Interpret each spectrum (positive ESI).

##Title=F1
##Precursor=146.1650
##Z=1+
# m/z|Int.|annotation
58.0654|5|C3H8N+ (loss of C4H12N2)
72.0808|100|C4H10N+ (loss of C3H10N2)
75.0917|8|C3H11N2+ (loss of C4H9N)
112.1121|25|
129.1386|20|C7H17N2+ (loss of NH3)
146.1652|20|C7H20N3+ (precursor)
Result: C7H19N3, seen as [M+H]+. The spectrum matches spermidine, N(CCCN)CCCCN (MSI level 2). Retention 2292 s.

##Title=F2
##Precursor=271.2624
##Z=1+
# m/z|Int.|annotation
55.0545|23|C4H7+
57.0702|100|C4H9+
69.0699|42|C5H9+
71.0855|59|C5H11+
73.0648|11|C4H9O+
81.0699|13|C6H9+
83.0855|35|C6H11+
85.1011|27|C6H13+
89.0597|11|
95.0855|15|C7H11+
97.1012|23|C7H13+
103.0753|56|C5H11O2+
117.0910|30|C6H13O2+
271.2627|45|C17H35O2+ (precursor)
Result: The ion is C17H35O2+. Retention 2293 s.

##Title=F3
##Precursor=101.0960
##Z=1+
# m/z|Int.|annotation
53.0025|6|
55.0545|32|C4H7+ (loss of C2H6O)
57.0702|100|C4H9+ (loss of C2H4O)
59.0494|8|C3H7O+ (loss of C3H6)
59.0606|10|
Result: C6H13O+; most likely C6H12O as [M+H]+. No structure assigned. Retention 2293 s.
Candidates, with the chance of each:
  n-Butyl vinyl ether, C=COCCCC as [M+H]+, p=0.16
  2-Butoxyethanol, CCCCOCCO as [M+H-H2O]+, p=0.04
  1-ethenoxy-2-methylpropane, C=COCC(C)C as [M+H]+, p=0.04
  3-methylpentanal, CCC(C)CC=O as [M+H]+, p=0.03
  3,3-Dimethylbutyraldehyde, CC(C)(C)CC=O as [M+H]+, p=0.03
  none of these, p=0.70

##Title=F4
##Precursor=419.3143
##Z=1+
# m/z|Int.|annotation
57.0701|51|C4H9+
71.0855|100|C5H11+
85.1011|50|C6H13+
149.0233|91|C8H5O3+
Result: The ion is best explained as C26H43O4+. Retention 2294 s.

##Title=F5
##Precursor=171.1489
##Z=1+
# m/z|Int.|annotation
55.0545|8|C4H7+
72.0444|63|C3H6NO+ (loss of C6H13N)
83.0855|19|C6H11+ (loss of C3H8N2O)
89.0709|95|C3H9N2O+ (loss of C6H10)
171.1491|100|C9H19N2O+ (precursor)
Result: C9H19N2O+; most likely C9H18N2O as [M+H]+. No structure assigned. Retention 2296 s.
Candidates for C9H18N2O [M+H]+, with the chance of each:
  3-Cyclohexyl-1,1-dimethylurea, CN(C)C(=O)NC1CCCCC1, p=0.49
  none of these, p=0.51

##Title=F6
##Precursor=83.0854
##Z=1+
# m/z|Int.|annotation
53.0390|4|C4H5+ (loss of C2H6)
55.0545|100|C4H7+ (loss of C2H4)
56.0498|6|
83.0855|9|C6H11+ (precursor)
Result: The ion is C6H11+. May be an in-source fragment. Retention 2298 s.

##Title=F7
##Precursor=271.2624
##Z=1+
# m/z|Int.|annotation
55.0545|22|C4H7+
57.0702|100|C4H9+
69.0699|42|C5H9+
71.0855|54|C5H11+
73.0648|11|C4H9O+
81.0699|12|C6H9+
83.0855|32|C6H11+
85.1011|24|C6H13+
89.0596|11|
95.0855|15|C7H11+
97.1012|21|C7H13+
103.0753|53|C5H11O2+
117.0910|27|C6H13O2+
271.2627|39|C17H35O2+ (precursor)
Result: The ion is C17H35O2+. Likely class: Fatty Acyls. Retention 2301 s.

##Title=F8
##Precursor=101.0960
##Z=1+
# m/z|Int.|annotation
53.0025|6|
55.0545|28|C4H7+ (loss of C2H6O)
57.0702|100|C4H9+ (loss of C2H4O)
59.0494|7|C3H7O+ (loss of C3H6)
59.0606|7|
Result: C6H13O+; most likely C6H12O as [M+H]+. No structure assigned. Likely class: Organooxygen compounds. Retention 2301 s.
Candidates, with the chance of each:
  n-Butyl vinyl ether, C=COCCCC as [M+H]+, p=0.16
  2-Butoxyethanol, CCCCOCCO as [M+H-H2O]+, p=0.04
  1-ethenoxy-2-methylpropane, C=COCC(C)C as [M+H]+, p=0.04
  3-methylpentanal, CCC(C)CC=O as [M+H]+, p=0.03
  3,3-Dimethylbutyraldehyde, CC(C)(C)CC=O as [M+H]+, p=0.03
  none of these, p=0.70

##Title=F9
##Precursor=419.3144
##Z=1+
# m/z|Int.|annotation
57.0702|53|C4H9+
71.0855|100|C5H11+
85.1011|47|C6H13+
149.0233|93|C8H5O3+
Result: Formula only (level 4): ion C26H43O4+; adduct uncertain. Retention 2301 s.

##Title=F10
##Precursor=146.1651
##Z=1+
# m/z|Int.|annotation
58.0654|5|C3H8N+ (loss of C4H12N2)
72.0808|100|C4H10N+ (loss of C3H10N2)
75.0917|8|C3H11N2+ (loss of C4H9N)
112.1120|25|
129.1386|18|C7H17N2+ (loss of NH3)
146.1652|18|C7H20N3+ (precursor)
Result: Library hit: spermidine; C7H19N3; [M+H]+; NCCCCNCCCN. Retention 2302 s.

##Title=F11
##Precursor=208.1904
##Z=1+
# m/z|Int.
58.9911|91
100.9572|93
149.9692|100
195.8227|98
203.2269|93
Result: No annotation. Retention 2302 s.

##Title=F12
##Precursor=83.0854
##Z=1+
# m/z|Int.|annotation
55.0545|100|C4H7+ (loss of C2H4)
56.0498|6|
83.0855|9|C6H11+ (precursor)
Result: The ion is C6H11+. May be an in-source fragment. Retention 2305 s.

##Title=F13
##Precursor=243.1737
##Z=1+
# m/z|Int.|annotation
119.0854|4|C9H11+
143.0856|4|C11H11+
145.1012|6|C11H13+ (loss of C6H10O)
147.0805|5|C10H11O+ (loss of C7H12)
155.0856|6|C12H11+ (loss of C5H12O)
159.1168|5|C12H15+ (loss of C5H8O)
161.0959|6|C11H13O+ (loss of C6H10)
169.1012|11|C13H13+ (loss of C4H10O)
173.0962|5|C12H13O+ (loss of C5H10)
173.1324|4|C13H17+ (loss of C4H6O)
183.1168|7|C14H15+ (loss of C3H8O)
187.1118|5|C13H15O+ (loss of C4H8)
225.1636|17|C17H21+ (loss of H2O)
243.1740|100|C17H23O+ (precursor)
Result: The ion is C17H23O+. Retention 2306 s.
Candidates, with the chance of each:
  falcarindiol, C=CC(O)C#CC#CC(O)C=CCCCCCCC as [M+H-H2O]+, p=0.08
  1,1,4a,6-tetramethyl-2,3,4,9a-tetrahydrofluoren-9-one, Cc1ccc2c(c1)C1(C)CCCC(C)(C)C1C2=O as [M+H]+, p=0.05
  none of these, p=0.87

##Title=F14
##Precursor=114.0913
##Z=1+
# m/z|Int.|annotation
58.0654|2|C3H8N+ (loss of C3H4O)
68.0496|1|C4H6N+ (loss of C2H6O)
69.0700|4|C5H9+ (loss of CH3NO)
72.0808|3|C4H10N+ (loss of C2H2O)
74.0474|1|
79.0542|5|C6H7+ (loss of H2O + NH3)
86.0600|2|C4H8NO+ (loss of C2H4)
86.0712|2|
86.0963|1|C5H12N+ (loss of CO)
96.0807|4|C6H10N+ (loss of H2O)
97.0647|1|C6H9O+ (loss of NH3)
114.0913|100|C6H12NO+ (precursor)
Result: The ion is C6H12NO+. Retention 2307 s.

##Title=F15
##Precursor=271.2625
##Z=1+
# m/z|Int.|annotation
55.0545|21|C4H7+
57.0701|100|C4H9+
69.0699|44|C5H9+
71.0855|54|C5H11+
73.0648|12|C4H9O+
81.0698|13|C6H9+
83.0854|34|C6H11+
85.1011|24|C6H13+
89.0596|11|
95.0855|14|C7H11+
97.1011|23|C7H13+
103.0753|56|C5H11O2+
117.0909|28|C6H13O2+
271.2627|43|C17H35O2+ (precursor)
Result: The ion is C17H35O2+. Retention 2308 s.

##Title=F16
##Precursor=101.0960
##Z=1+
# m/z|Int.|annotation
53.0025|7|
55.0545|31|C4H7+ (loss of C2H6O)
57.0702|100|C4H9+ (loss of C2H4O)
59.0494|8|C3H7O+ (loss of C3H6)
59.0606|12|
Result: C6H13O+; most likely C6H12O as [M+H]+. No structure assigned. Likely class: Organooxygen compounds. Retention 2308 s.
Candidates, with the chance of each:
  n-Butyl vinyl ether, C=COCCCC as [M+H]+, p=0.16
  2-Butoxyethanol, CCCCOCCO as [M+H-H2O]+, p=0.04
  1-ethenoxy-2-methylpropane, C=COCC(C)C as [M+H]+, p=0.04
  3-methylpentanal, CCC(C)CC=O as [M+H]+, p=0.03
  3,3-Dimethylbutyraldehyde, CC(C)(C)CC=O as [M+H]+, p=0.03
  none of these, p=0.70

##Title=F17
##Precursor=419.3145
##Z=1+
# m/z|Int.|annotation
57.0702|52|C4H9+
71.0856|100|C5H11+
85.1012|50|C6H13+
149.0233|89|C8H5O3+
Result: Precursor ion composition C26H43O4+; no structure assigned. Retention 2308 s.

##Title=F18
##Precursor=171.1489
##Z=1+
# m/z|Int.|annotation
55.0545|8|C4H7+
72.0444|63|C3H6NO+ (loss of C6H13N)
83.0855|20|C6H11+ (loss of C3H8N2O)
89.0709|88|C3H9N2O+ (loss of C6H10)
171.1492|100|C9H19N2O+ (precursor)
Result: C9H19N2O+; most likely C9H18N2O as [M+H]+. No structure assigned. Retention 2311 s.
Candidates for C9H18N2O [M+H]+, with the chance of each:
  3-Cyclohexyl-1,1-dimethylurea, CN(C)C(=O)NC1CCCCC1, p=0.28
  none of these, p=0.72

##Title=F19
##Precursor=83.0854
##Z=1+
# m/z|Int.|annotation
53.0389|4|C4H5+ (loss of C2H6)
55.0545|100|C4H7+ (loss of C2H4)
56.0498|6|
83.0855|8|C6H11+ (precursor)
Result: The ion is C6H11+. May be an in-source fragment. Retention 2313 s.

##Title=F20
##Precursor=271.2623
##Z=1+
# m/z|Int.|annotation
55.0545|24|C4H7+
57.0702|100|C4H9+
59.0494|10|C3H7O+
69.0699|44|C5H9+
71.0855|53|C5H11+
73.0648|12|C4H9O+
81.0699|12|C6H9+
83.0855|33|C6H11+
85.1011|25|C6H13+
95.0855|13|C7H11+
97.1012|21|C7H13+
103.0753|51|C5H11O2+
117.0910|27|C6H13O2+
271.2627|41|C17H35O2+ (precursor)
Result: The ion is C17H35O2+. Retention 2315 s.

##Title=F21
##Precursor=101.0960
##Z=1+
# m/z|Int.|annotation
53.0025|5|
55.0545|27|C4H7+ (loss of C2H6O)
57.0702|100|C4H9+ (loss of C2H4O)
59.0494|7|C3H7O+ (loss of C3H6)
59.0606|11|
Result: C6H13O+; most likely C6H12O as [M+H]+. No structure assigned. Retention 2315 s.
Candidates, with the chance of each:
  n-Butyl vinyl ether, C=COCCCC as [M+H]+, p=0.16
  2-Butoxyethanol, CCCCOCCO as [M+H-H2O]+, p=0.04
  1-ethenoxy-2-methylpropane, C=COCC(C)C as [M+H]+, p=0.04
  3-methylpentanal, CCC(C)CC=O as [M+H]+, p=0.03
  3,3-Dimethylbutyraldehyde, CC(C)(C)CC=O as [M+H]+, p=0.03
  none of these, p=0.70

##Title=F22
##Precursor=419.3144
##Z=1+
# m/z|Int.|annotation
57.0702|52|C4H9+
71.0855|100|C5H11+
85.1011|52|C6H13+
149.0233|98|C8H5O3+
Result: The ion is best explained as C26H43O4+. Retention 2315 s.

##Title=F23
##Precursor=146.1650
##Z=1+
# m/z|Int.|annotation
58.0654|6|C3H8N+ (loss of C4H12N2)
72.0808|100|C4H10N+ (loss of C3H10N2)
75.0917|8|C3H11N2+ (loss of C4H9N)
112.1120|24|
129.1386|18|C7H17N2+ (loss of NH3)
146.1651|17|C7H20N3+ (precursor)
Result: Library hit: spermidine; C7H19N3; [M+H]+; NCCCCNCCCN. Retention 2316 s.

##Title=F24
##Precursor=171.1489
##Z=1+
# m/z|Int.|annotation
55.0545|6|C4H7+
72.0444|62|C3H6NO+ (loss of C6H13N)
83.0855|19|C6H11+ (loss of C3H8N2O)
89.0709|94|C3H9N2O+ (loss of C6H10)
171.1491|100|C9H19N2O+ (precursor)
Result: C9H19N2O+; most likely C9H18N2O as [M+H]+. No structure assigned. Retention 2318 s.
Candidates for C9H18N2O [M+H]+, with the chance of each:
  3-Cyclohexyl-1,1-dimethylurea, CN(C)C(=O)NC1CCCCC1, p=0.28
  none of these, p=0.72

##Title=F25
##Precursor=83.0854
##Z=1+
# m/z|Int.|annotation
55.0545|100|C4H7+ (loss of C2H4)
56.0498|5|
83.0855|8|C6H11+ (precursor)
Result: The ion is C6H11+. May be an in-source fragment. Retention 2320 s.

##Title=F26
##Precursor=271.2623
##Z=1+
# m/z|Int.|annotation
55.0545|23|C4H7+
57.0702|100|C4H9+
69.0699|40|C5H9+
71.0855|54|C5H11+
73.0648|12|C4H9O+
81.0699|16|C6H9+
83.0855|33|C6H11+
85.1011|26|C6H13+
89.0596|10|
95.0855|14|C7H11+
97.1012|21|C7H13+
103.0753|52|C5H11O2+
117.0909|30|C6H13O2+
271.2627|42|C17H35O2+ (precursor)
Result: The ion is C17H35O2+. Likely class: Fatty Acyls. Retention 2322 s.

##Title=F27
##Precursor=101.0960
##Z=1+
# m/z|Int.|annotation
53.0025|6|
55.0545|30|C4H7+ (loss of C2H6O)
57.0701|100|C4H9+ (loss of C2H4O)
59.0494|6|C3H7O+ (loss of C3H6)
59.0606|11|
Result: C6H13O+; most likely C6H12O as [M+H]+. No structure assigned. Likely class: Organooxygen compounds. Retention 2323 s.
Candidates, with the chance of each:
  n-Butyl vinyl ether, C=COCCCC as [M+H]+, p=0.16
  2-Butoxyethanol, CCCCOCCO as [M+H-H2O]+, p=0.04
  1-ethenoxy-2-methylpropane, C=COCC(C)C as [M+H]+, p=0.04
  3-methylpentanal, CCC(C)CC=O as [M+H]+, p=0.03
  3,3-Dimethylbutyraldehyde, CC(C)(C)CC=O as [M+H]+, p=0.03
  none of these, p=0.70

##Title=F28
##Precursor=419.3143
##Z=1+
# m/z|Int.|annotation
57.0702|52|C4H9+
71.0856|100|C5H11+
85.1011|49|C6H13+
149.0233|83|C8H5O3+
Result: Precursor ion composition C26H43O4+; no structure assigned. Retention 2323 s.

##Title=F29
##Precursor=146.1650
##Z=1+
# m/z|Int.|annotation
58.0654|6|C3H8N+ (loss of C4H12N2)
72.0808|100|C4H10N+ (loss of C3H10N2)
75.0916|9|C3H11N2+ (loss of C4H9N)
112.1120|25|
129.1385|19|C7H17N2+ (loss of NH3)
146.1651|16|C7H20N3+ (precursor)
Result: [M+H]+, C7H19N3, NCCCCNCCCN, spermidine [level 2]. Retention 2324 s.

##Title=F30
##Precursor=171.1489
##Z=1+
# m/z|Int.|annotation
55.0545|6|C4H7+
72.0444|64|C3H6NO+ (loss of C6H13N)
83.0855|22|C6H11+ (loss of C3H8N2O)
89.0709|94|C3H9N2O+ (loss of C6H10)
171.1491|100|C9H19N2O+ (precursor)
Result: C9H19N2O+; most likely C9H18N2O as [M+H]+. No structure assigned. Retention 2326 s.
Candidates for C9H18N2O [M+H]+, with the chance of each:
  3-Cyclohexyl-1,1-dimethylurea, CN(C)C(=O)NC1CCCCC1, p=0.49
  none of these, p=0.51

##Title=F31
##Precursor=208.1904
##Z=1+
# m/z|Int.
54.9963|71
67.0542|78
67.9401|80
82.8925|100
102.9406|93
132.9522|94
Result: Not annotated. Retention 2326 s.

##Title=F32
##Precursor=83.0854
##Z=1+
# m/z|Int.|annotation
55.0545|100|C4H7+ (loss of C2H4)
56.0498|5|
83.0855|8|C6H11+ (precursor)
Result: The ion is C6H11+. May be an in-source fragment. Retention 2327 s.

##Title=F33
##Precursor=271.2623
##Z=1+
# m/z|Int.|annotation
55.0545|23|C4H7+
57.0701|100|C4H9+
69.0699|45|C5H9+
71.0855|56|C5H11+
73.0648|11|C4H9O+
81.0698|13|C6H9+
83.0855|33|C6H11+
85.1011|23|C6H13+
89.0596|10|
95.0855|14|C7H11+
97.1011|19|C7H13+
103.0753|55|C5H11O2+
117.0909|30|C6H13O2+
271.2627|45|C17H35O2+ (precursor)
Result: The ion is C17H35O2+. Retention 2330 s.

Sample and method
Species: Mus musculus
Instrument: Thermo Exactive Plus Orbitrap
Run details: material: bone marrow-derived macrophages; treatment: cystine starvation plus LPS; time: 9 h; method: HILIC, positive mode; genotype: wild type; chromatography: HILIC; XBridge BEH Amide (150 x 2.1mm, 2.5um)
Title: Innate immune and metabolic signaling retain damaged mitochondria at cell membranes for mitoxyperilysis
